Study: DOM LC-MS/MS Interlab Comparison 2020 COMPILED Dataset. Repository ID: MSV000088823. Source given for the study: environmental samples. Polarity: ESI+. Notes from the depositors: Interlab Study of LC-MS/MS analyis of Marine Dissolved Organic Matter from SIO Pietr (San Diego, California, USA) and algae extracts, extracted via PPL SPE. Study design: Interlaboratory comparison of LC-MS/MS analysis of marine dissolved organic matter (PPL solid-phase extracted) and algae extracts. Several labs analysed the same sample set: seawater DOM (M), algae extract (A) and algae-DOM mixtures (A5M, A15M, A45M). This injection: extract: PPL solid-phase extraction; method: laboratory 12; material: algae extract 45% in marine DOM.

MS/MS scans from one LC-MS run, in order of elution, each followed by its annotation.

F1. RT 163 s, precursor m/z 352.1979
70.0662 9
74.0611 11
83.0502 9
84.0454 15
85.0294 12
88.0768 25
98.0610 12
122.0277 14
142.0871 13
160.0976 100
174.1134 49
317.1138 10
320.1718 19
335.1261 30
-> C15H30NO8+; most likely C15H29NO8 as [M+H]+. No structure assigned. Likely class: Organooxygen compounds.
Peak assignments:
- 320.1718 C14H26NO7+
- 174.1134 C8H16NO3+
- 160.0976 C7H14NO3+
- 142.0871 C7H12NO2+
- 98.0610 C5H8NO+
- 88.0768 C4H10NO+
- 85.0294 C4H5O2+
- 84.0454 C4H6NO+
- 83.0502 C5H7O+
- 74.0611 C3H8NO+
- 70.0662 C4H8N+

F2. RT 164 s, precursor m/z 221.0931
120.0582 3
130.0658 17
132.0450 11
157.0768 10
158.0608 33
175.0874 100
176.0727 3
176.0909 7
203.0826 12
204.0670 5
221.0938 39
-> The ion is C11H13N2O3+.
Peak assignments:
- 221.0938 C11H13N2O3+ (precursor)
- 204.0670 C11H10NO3+
- 203.0826 C11H11N2O2+
- 175.0874 C10H11N2O+
- 158.0608 C10H8NO+
- 157.0768 C10H9N2+
- 132.0450 C8H6NO+
- 130.0658 C9H8N+

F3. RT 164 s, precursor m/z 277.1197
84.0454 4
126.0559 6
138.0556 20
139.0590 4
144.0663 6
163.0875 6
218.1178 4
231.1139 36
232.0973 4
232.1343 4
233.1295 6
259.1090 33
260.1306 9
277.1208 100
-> The ion is C14H17N2O4+.
Peak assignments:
- 277.1208 C14H17N2O4+ (precursor)
- 259.1090 C14H15N2O3+
- 233.1295 C13H17N2O2+
- 232.0973 C13H14NO3+
- 231.1139 C13H15N2O2+
- 218.1178 C13H16NO2+
- 163.0875 C9H11N2O+
- 144.0663 C6H10NO3+
- 138.0556 C7H8NO2+
- 126.0559 C6H8NO2+
- 84.0454 C4H6NO+

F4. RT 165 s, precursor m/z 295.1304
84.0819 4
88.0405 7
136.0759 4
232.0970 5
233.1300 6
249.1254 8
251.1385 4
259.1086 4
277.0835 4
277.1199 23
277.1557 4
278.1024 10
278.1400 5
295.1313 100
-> The ion is C14H19N2O5+.
Peak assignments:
- 295.1313 C14H19N2O5+ (precursor)
- 278.1024 C14H16NO5+
- 277.1199 C14H17N2O4+
- 259.1086 C14H15N2O3+
- 249.1254 C13H17N2O3+
- 233.1300 C13H17N2O2+
- 232.0970 C13H14NO3+
- 136.0759 C8H10NO+
- 88.0405 C3H6NO2+
- 84.0819 C5H10N+

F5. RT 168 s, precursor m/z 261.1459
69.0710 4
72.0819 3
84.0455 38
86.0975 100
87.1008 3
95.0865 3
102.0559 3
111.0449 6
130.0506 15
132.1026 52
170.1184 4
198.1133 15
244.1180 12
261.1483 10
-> Putatively gamma-Glutamylleucine (C11H20N2O5, [M+H]+): CC(C)CC(N=C(O)CCC(N)C(=O)O)C(=O)O Stereochemistry is not determined. Compound class: Carboxylic acids and derivatives.
Peak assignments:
- 261.1483 C11H21N2O5+ (precursor)
- 244.1180 C11H18NO5+
- 198.1133 C10H16NO3+
- 170.1184 C9H16NO2+
- 132.1026 C6H14NO2+
- 130.0506 C5H8NO3+
- 102.0559 C4H8NO2+
- 86.0975 C5H12N+
- 84.0455 C4H6NO+

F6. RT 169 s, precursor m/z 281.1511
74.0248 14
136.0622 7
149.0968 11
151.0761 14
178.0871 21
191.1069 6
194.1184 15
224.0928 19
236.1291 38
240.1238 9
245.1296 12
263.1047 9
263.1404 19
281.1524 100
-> The ion is C14H21N2O4+.
Peak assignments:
- 281.1524 C14H21N2O4+ (precursor)
- 263.1404 C14H19N2O3+
- 245.1296 C14H17N2O2+
- 240.1238 C12H18NO4+
- 236.1291 C13H18NO3+
- 224.0928 C11H14NO4+
- 194.1184 C11H16NO2+
- 191.1069 C12H15O2+
- 178.0871 C10H12NO2+
- 151.0761 C9H11O2+
- 149.0968 C10H13O+
- 136.0622 C4H10NO4+
- 74.0248 C2H4NO2+

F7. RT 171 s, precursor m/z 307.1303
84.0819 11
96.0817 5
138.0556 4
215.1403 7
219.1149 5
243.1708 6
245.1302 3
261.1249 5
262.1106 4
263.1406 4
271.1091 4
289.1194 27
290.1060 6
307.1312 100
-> The ion is C15H19N2O5+.
Peak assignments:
- 307.1312 C15H19N2O5+ (precursor)
- 289.1194 C15H17N2O4+
- 271.1091 C15H15N2O3+
- 263.1406 C14H19N2O3+
- 261.1249 C14H17N2O3+
- 245.1302 C14H17N2O2+
- 219.1149 C12H15N2O2+
- 138.0556 C7H8NO2+
- 96.0817 C6H10N+
- 84.0819 C5H10N+

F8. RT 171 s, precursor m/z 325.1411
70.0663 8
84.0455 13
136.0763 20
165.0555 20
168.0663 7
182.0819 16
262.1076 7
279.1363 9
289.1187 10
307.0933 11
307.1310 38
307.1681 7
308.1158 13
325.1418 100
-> C15H21N2O6+; most likely C15H20N2O6 as [M+H]+. No structure assigned. Likely class: Carboxylic acids and derivatives.
Peak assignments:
- 325.1418 C15H21N2O6+ (precursor)
- 308.1158 C15H18NO6+
- 307.1310 C15H19N2O5+
- 289.1187 C15H17N2O4+
- 279.1363 C14H19N2O4+
- 262.1076 C14H16NO4+
- 182.0819 C9H12NO3+
- 168.0663 C8H10NO3+
- 165.0555 C9H9O3+
- 136.0763 C8H10NO+
- 84.0455 C4H6NO+
- 70.0663 C4H8N+

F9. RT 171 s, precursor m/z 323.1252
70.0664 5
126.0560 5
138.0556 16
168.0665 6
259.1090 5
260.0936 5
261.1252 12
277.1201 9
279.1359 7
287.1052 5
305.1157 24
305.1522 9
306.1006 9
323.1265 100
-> The ion is C15H19N2O6+.
Peak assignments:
- 323.1265 C15H19N2O6+ (precursor)
- 306.1006 C15H16NO6+
- 305.1157 C15H17N2O5+
- 287.1052 C15H15N2O4+
- 279.1359 C14H19N2O4+
- 277.1201 C14H17N2O4+
- 261.1252 C14H17N2O3+
- 260.0936 C14H14NO4+
- 259.1090 C14H15N2O3+
- 168.0665 C8H10NO3+
- 138.0556 C7H8NO2+
- 126.0560 C6H8NO2+
- 70.0664 C4H8N+

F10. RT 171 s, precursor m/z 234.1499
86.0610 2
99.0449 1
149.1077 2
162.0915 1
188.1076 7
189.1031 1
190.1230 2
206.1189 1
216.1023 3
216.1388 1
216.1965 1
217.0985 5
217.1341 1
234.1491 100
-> The ion is C14H20NO2+.
Peak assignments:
- 234.1491 C14H20NO2+ (precursor)
- 216.1388 C14H18NO+
- 206.1189 C12H16NO2+
- 190.1230 C12H16NO+
- 188.1076 C12H14NO+
- 162.0915 C10H12NO+
- 99.0449 C5H7O2+
- 86.0610 C4H8NO+

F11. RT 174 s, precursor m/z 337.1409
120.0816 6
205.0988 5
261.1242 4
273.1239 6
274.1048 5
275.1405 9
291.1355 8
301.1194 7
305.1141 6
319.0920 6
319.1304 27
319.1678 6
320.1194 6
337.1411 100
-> The ion is C16H21N2O6+.
Peak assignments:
- 337.1411 C16H21N2O6+ (precursor)
- 319.1304 C16H19N2O5+
- 305.1141 C15H17N2O5+
- 301.1194 C16H17N2O4+
- 291.1355 C15H19N2O4+
- 275.1405 C15H19N2O3+
- 273.1239 C15H17N2O3+
- 261.1242 C14H17N2O3+
- 205.0988 C11H13N2O2+
- 120.0816 C8H10N+

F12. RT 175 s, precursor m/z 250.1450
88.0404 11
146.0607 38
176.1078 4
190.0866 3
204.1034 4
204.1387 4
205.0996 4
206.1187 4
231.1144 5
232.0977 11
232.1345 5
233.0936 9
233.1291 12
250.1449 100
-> The ion is C14H20NO3+.
Peak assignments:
- 250.1449 C14H20NO3+ (precursor)
- 232.1345 C14H18NO2+
- 206.1187 C12H16NO2+
- 204.1387 C13H18NO+
- 204.1034 C12H14NO2+
- 190.0866 C11H12NO2+
- 176.1078 C11H14NO+
- 146.0607 C9H8NO+
- 88.0404 C3H6NO2+

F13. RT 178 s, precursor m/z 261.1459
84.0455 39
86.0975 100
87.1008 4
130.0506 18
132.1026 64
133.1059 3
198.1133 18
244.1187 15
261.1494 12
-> gamma-Glutamylleucine, C11H20N2O5, [M+H]+, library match (level 2). SMILES CC(C)CC(N=C(O)CCC(N)C(=O)O)C(=O)O Regioisomers cannot be ruled out by MS2. (Organic acids and derivatives > Carboxylic acids and derivatives).
Peak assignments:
- 244.1187 C11H18NO5+
- 198.1133 C10H16NO3+
- 132.1026 C6H14NO2+
- 130.0506 C5H8NO3+
- 86.0975 C5H12N+
- 84.0455 C4H6NO+

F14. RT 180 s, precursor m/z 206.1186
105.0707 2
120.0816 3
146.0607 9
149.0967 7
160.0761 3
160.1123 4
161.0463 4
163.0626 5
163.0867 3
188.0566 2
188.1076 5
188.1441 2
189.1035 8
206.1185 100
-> The ion is C12H16NO2+.
Peak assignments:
- 206.1185 C12H16NO2+ (precursor)
- 188.1076 C12H14NO+
- 160.1123 C11H14N+
- 160.0761 C10H10NO+
- 149.0967 C10H13O+
- 146.0607 C9H8NO+
- 120.0816 C8H10N+
- 105.0707 C8H9+

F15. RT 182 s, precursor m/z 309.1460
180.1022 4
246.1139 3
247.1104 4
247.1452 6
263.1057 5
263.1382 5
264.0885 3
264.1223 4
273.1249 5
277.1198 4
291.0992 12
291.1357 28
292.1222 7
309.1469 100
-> The ion is C15H21N2O5+.
Peak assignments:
- 309.1469 C15H21N2O5+ (precursor)
- 291.1357 C15H19N2O4+
- 277.1198 C14H17N2O4+
- 273.1249 C15H17N2O3+
- 264.0885 C13H14NO5+
- 263.1057 C13H15N2O4+
- 247.1452 C14H19N2O2+
- 247.1104 C13H15N2O3+
- 246.1139 C14H16NO3+
- 180.1022 C10H14NO2+

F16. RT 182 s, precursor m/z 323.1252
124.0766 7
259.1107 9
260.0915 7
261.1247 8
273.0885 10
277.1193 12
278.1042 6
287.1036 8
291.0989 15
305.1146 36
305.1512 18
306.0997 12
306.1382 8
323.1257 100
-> The ion is C15H19N2O6+.
Peak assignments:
- 323.1257 C15H19N2O6+ (precursor)
- 306.0997 C15H16NO6+
- 305.1146 C15H17N2O5+
- 291.0989 C14H15N2O5+
- 287.1036 C15H15N2O4+
- 278.1042 C14H16NO5+
- 277.1193 C14H17N2O4+
- 273.0885 C14H13N2O4+
- 261.1247 C14H17N2O3+
- 259.1107 C14H15N2O3+
- 124.0766 C7H10NO+

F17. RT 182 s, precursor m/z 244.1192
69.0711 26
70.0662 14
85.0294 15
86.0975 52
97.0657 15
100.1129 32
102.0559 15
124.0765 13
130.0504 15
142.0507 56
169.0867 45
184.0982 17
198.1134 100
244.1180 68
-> C11H18NO5+; most likely C11H17NO5 as [M+H]+. No structure assigned. Likely class: Carboxylic acids and derivatives.
Peak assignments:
- 244.1180 C11H18NO5+ (precursor)
- 198.1134 C10H16NO3+
- 184.0982 C9H14NO3+
- 169.0867 C9H13O3+
- 142.0507 C6H8NO3+
- 130.0504 C5H8NO3+
- 124.0765 C7H10NO+
- 102.0559 C4H8NO2+
- 100.1129 C6H14N+
- 97.0657 C6H9O+
- 86.0975 C5H12N+
- 85.0294 C4H5O2+
- 70.0662 C4H8N+
- 69.0711 C5H9+

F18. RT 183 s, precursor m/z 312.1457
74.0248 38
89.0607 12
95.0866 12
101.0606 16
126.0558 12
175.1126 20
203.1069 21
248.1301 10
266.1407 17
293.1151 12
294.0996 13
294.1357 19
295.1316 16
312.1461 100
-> C15H22NO6+; most likely C15H21NO6 as [M+H]+. No structure assigned.
Peak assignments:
- 312.1461 C15H22NO6+ (precursor)
- 294.1357 C15H20NO5+
- 266.1407 C14H20NO4+
- 248.1301 C14H18NO3+
- 203.1069 C13H15O2+
- 175.1126 C12H15O+
- 126.0558 C6H8NO2+
- 101.0606 C5H9O2+
- 95.0866 C7H11+
- 89.0607 C4H9O2+
- 74.0248 C2H4NO2+
Structure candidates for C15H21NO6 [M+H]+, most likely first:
- Domoic acid, CC(=CC=CC(C)C(=O)O)C1CNC(C(=O)O)C1CC(=O)O 12%
- none of these 88%

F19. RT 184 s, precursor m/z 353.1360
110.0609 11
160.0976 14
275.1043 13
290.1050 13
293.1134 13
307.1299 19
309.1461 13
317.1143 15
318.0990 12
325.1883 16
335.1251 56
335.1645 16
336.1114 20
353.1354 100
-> The ion is C16H21N2O7+.
Peak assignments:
- 353.1354 C16H21N2O7+ (precursor)
- 336.1114 C16H18NO7+
- 335.1251 C16H19N2O6+
- 318.0990 C16H16NO6+
- 317.1143 C16H17N2O5+
- 309.1461 C15H21N2O5+
- 307.1299 C15H19N2O5+
- 293.1134 C14H17N2O5+
- 290.1050 C15H16NO5+
- 275.1043 C14H15N2O4+
- 160.0976 C7H14NO3+
- 110.0609 C6H8NO+

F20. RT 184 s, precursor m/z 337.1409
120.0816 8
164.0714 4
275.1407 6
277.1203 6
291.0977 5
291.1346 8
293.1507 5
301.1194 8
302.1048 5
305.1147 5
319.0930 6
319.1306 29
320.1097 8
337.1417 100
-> C16H21N2O6+; most likely C16H20N2O6 as [M+H]+. No structure assigned.
Peak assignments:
- 337.1417 C16H21N2O6+ (precursor)
- 319.1306 C16H19N2O5+
- 305.1147 C15H17N2O5+
- 302.1048 C16H16NO5+
- 301.1194 C16H17N2O4+
- 293.1507 C15H21N2O4+
- 291.1346 C15H19N2O4+
- 291.0977 C14H15N2O5+
- 277.1203 C14H17N2O4+
- 275.1407 C15H19N2O3+
- 164.0714 C9H10NO2+
- 120.0816 C8H10N+
Structure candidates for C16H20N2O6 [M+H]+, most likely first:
- Pyriferine C, COc1ccc(C)c(C(=O)C2(C)N=C(O)CCC(N)C(=O)O2)c1O 26%
- none of these 74%

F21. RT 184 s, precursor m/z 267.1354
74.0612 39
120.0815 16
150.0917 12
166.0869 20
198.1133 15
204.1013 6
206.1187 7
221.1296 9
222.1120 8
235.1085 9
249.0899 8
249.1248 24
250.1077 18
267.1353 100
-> The ion is C13H19N2O4+. Likely class: Carboxylic acids and derivatives.
Peak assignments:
- 267.1353 C13H19N2O4+ (precursor)
- 250.1077 C13H16NO4+
- 249.1248 C13H17N2O3+
- 235.1085 C12H15N2O3+
- 221.1296 C12H17N2O2+
- 206.1187 C12H16NO2+
- 198.1133 C10H16NO3+
- 166.0869 C9H12NO2+
- 150.0917 C9H12NO+
- 120.0815 C8H10N+
- 74.0612 C3H8NO+

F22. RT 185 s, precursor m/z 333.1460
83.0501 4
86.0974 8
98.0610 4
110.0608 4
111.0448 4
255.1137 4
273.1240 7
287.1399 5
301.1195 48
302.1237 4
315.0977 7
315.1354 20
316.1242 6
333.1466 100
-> Ion formula probably C17H21N2O5+.
Peak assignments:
- 333.1466 C17H21N2O5+ (precursor)
- 315.1354 C17H19N2O4+
- 301.1195 C16H17N2O4+
- 287.1399 C16H19N2O3+
- 273.1240 C15H17N2O3+
- 255.1137 C15H15N2O2+
- 111.0448 C6H7O2+
- 110.0608 C6H8NO+
- 98.0610 C5H8NO+
- 86.0974 C5H12N+
- 83.0501 C5H7O+

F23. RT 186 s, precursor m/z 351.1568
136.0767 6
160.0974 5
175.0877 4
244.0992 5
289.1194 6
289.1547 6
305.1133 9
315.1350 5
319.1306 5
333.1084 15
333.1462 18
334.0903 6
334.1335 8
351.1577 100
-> The ion is C17H23N2O6+.
Peak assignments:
- 351.1577 C17H23N2O6+ (precursor)
- 333.1462 C17H21N2O5+
- 319.1306 C16H19N2O5+
- 315.1350 C17H19N2O4+
- 305.1133 C15H17N2O5+
- 289.1547 C16H21N2O3+
- 289.1194 C15H17N2O4+
- 244.0992 C14H14NO3+
- 175.0877 C10H11N2O+
- 160.0974 C7H14NO3+
- 136.0767 C8H10NO+

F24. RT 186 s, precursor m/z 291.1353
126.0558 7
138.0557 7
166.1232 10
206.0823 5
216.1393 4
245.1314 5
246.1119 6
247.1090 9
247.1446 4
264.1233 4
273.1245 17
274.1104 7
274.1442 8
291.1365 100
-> The ion is C15H19N2O4+.
Peak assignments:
- 291.1365 C15H19N2O4+ (precursor)
- 274.1104 C15H16NO4+
- 273.1245 C15H17N2O3+
- 264.1233 C14H18NO4+
- 247.1446 C14H19N2O2+
- 247.1090 C13H15N2O3+
- 245.1314 C14H17N2O2+
- 216.1393 C14H18NO+
- 206.0823 C11H12NO3+
- 166.1232 C10H16NO+
- 138.0557 C7H8NO2+
- 126.0558 C6H8NO2+

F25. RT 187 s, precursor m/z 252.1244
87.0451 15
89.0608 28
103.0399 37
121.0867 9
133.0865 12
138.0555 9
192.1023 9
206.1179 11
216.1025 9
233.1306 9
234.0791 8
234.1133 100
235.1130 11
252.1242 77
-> C13H18NO4+; most likely C13H17NO4 as [M+H]+. No structure assigned.
Peak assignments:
- 252.1242 C13H18NO4+ (precursor)
- 234.1133 C13H16NO3+
- 216.1025 C13H14NO2+
- 206.1179 C12H16NO2+
- 192.1023 C11H14NO2+
- 138.0555 C7H8NO2+
- 103.0399 C4H7O3+
- 89.0608 C4H9O2+
- 87.0451 C4H7O2+

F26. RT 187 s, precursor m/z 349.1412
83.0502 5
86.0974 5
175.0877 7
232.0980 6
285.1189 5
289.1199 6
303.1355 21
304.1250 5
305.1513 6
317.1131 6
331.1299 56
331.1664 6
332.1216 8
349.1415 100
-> C17H21N2O6+; most likely C17H20N2O6 as [M+H]+. No structure assigned.
Peak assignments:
- 349.1415 C17H21N2O6+ (precursor)
- 331.1299 C17H19N2O5+
- 305.1513 C16H21N2O4+
- 303.1355 C16H19N2O4+
- 289.1199 C15H17N2O4+
- 232.0980 C13H14NO3+
- 175.0877 C10H11N2O+
- 86.0974 C5H12N+
- 83.0502 C5H7O+

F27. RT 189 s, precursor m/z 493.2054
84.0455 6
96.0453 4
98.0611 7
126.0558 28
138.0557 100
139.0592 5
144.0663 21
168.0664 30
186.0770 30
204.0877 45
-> The ion is C20H33N2O12+. Likely class: Organooxygen compounds.
Peak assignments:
- 204.0877 C8H14NO5+
- 186.0770 C8H12NO4+
- 168.0664 C8H10NO3+
- 144.0663 C6H10NO3+
- 138.0557 C7H8NO2+
- 126.0558 C6H8NO2+
- 98.0611 C5H8NO+
- 96.0453 C5H6NO+
- 84.0455 C4H6NO+

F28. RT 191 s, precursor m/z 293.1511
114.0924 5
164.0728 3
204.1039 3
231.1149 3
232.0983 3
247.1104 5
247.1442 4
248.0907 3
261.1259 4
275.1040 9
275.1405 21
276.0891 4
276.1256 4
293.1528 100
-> The ion is C15H21N2O4+.
Peak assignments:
- 293.1528 C15H21N2O4+ (precursor)
- 276.1256 C15H18NO4+
- 275.1405 C15H19N2O3+
- 261.1259 C14H17N2O3+
- 247.1442 C14H19N2O2+
- 247.1104 C13H15N2O3+
- 232.0983 C13H14NO3+
- 231.1149 C13H15N2O2+
- 204.1039 C12H14NO2+
- 114.0924 C6H12NO+

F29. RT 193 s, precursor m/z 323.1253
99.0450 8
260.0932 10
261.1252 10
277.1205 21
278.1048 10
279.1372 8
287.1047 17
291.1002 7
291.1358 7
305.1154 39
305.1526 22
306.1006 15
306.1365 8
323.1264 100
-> The ion is C15H19N2O6+.
Peak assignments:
- 323.1264 C15H19N2O6+ (precursor)
- 306.1006 C15H16NO6+
- 305.1154 C15H17N2O5+
- 291.1002 C14H15N2O5+
- 287.1047 C15H15N2O4+
- 279.1372 C14H19N2O4+
- 278.1048 C14H16NO5+
- 277.1205 C14H17N2O4+
- 261.1252 C14H17N2O3+
- 260.0932 C14H14NO4+
- 99.0450 C5H7O2+

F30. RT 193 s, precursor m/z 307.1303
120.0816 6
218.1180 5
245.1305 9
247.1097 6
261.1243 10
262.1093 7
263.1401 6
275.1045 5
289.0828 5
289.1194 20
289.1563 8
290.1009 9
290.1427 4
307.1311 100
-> The ion is C15H19N2O5+.
Peak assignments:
- 307.1311 C15H19N2O5+ (precursor)
- 289.1194 C15H17N2O4+
- 275.1045 C14H15N2O4+
- 263.1401 C14H19N2O3+
- 262.1093 C14H16NO4+
- 261.1243 C14H17N2O3+
- 247.1097 C13H15N2O3+
- 245.1305 C14H17N2O2+
- 218.1180 C13H16NO2+
- 120.0816 C8H10N+

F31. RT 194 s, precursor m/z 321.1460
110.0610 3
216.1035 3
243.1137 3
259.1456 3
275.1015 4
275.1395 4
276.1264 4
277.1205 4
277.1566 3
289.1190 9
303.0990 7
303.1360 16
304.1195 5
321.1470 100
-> The ion is C16H21N2O5+.
Peak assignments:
- 321.1470 C16H21N2O5+ (precursor)
- 304.1195 C16H18NO5+
- 303.1360 C16H19N2O4+
- 289.1190 C15H17N2O4+
- 277.1566 C15H21N2O3+
- 277.1205 C14H17N2O4+
- 275.1395 C15H19N2O3+
- 259.1456 C15H19N2O2+
- 243.1137 C14H15N2O2+
- 216.1035 C13H14NO2+
- 110.0610 C6H8NO+

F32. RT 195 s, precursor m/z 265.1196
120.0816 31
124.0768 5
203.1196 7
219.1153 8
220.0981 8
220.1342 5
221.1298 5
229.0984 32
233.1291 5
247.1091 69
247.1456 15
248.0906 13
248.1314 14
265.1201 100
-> The ion is C13H17N2O4+.
Peak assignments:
- 265.1201 C13H17N2O4+ (precursor)
- 247.1091 C13H15N2O3+
- 229.0984 C13H13N2O2+
- 221.1298 C12H17N2O2+
- 220.0981 C12H14NO3+
- 219.1153 C12H15N2O2+
- 203.1196 C12H15N2O+
- 124.0768 C7H10NO+
- 120.0816 C8H10N+

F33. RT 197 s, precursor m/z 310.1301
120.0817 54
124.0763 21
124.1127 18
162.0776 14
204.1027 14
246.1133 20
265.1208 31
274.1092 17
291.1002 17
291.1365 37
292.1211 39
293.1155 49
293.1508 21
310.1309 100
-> The ion is C15H20NO6+.
Peak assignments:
- 310.1309 C15H20NO6+ (precursor)
- 292.1211 C15H18NO5+
- 274.1092 C15H16NO4+
- 246.1133 C14H16NO3+
- 204.1027 C12H14NO2+
- 162.0776 C6H12NO4+
- 124.1127 C8H14N+
- 124.0763 C7H10NO+
- 120.0817 C8H10N+
